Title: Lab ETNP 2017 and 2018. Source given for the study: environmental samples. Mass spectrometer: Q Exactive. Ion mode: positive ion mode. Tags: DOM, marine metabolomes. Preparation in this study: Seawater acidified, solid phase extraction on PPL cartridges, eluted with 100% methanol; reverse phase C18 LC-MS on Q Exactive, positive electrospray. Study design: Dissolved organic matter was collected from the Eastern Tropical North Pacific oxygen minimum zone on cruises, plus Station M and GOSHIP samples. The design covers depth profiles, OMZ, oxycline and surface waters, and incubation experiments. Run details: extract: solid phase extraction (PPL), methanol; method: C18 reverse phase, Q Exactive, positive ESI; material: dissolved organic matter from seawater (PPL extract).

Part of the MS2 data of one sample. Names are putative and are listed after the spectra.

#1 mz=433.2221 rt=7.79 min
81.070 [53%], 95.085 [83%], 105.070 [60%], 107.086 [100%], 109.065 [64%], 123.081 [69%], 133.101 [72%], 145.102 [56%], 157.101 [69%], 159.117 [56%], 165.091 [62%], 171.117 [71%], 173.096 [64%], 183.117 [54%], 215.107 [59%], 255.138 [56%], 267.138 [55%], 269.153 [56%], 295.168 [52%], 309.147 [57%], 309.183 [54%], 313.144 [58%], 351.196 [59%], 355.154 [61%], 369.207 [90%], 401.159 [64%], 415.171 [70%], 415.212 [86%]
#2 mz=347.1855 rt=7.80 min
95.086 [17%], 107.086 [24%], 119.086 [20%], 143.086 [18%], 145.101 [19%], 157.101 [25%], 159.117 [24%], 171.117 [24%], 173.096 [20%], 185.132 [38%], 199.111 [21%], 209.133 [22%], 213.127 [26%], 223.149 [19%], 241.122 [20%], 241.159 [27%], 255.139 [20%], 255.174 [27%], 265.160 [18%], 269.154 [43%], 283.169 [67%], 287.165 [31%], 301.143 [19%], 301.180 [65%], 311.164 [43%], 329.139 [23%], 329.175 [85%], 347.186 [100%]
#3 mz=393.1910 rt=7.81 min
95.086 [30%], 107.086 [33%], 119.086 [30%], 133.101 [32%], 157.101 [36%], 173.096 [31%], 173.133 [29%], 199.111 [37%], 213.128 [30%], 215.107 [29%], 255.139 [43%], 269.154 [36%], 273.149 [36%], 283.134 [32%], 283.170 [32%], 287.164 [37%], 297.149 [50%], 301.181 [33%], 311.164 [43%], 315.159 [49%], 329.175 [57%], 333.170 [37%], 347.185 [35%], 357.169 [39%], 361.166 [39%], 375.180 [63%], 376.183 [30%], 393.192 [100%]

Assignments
1 (433.2221): C24H33O7+; most likely C24H32O7 as [M+H]+. No structure assigned. Estimated probability 0.83.
Chance of each structure for C24H32O7 [M+H]+: Atranone T, CC1=CCC2=C(C(C)C)C(O)C(=O)OC2(C)CCC(C)=C2OC(=O)C3C2C1OC3(C)O (0.18); Atranone F, CC(=O)OC1C(C)=CCC2C(C(C)C)=CC(=O)OC2(C)CCC(C)=C2OC(=O)CC21O (0.04); Chrolactomycin, C=C1C(=O)C2(OC)C(=O)OC34CC(C)C(C(=O)O)=CC3CCCC(C)CC(C)C1OC24 (0.04); none of these (0.74)
2 (347.1855): Composition C20H27O5+; not identified further.
3 (393.1910): C21H29O7+; most likely C21H28O7 as [M+H]+. No structure assigned.
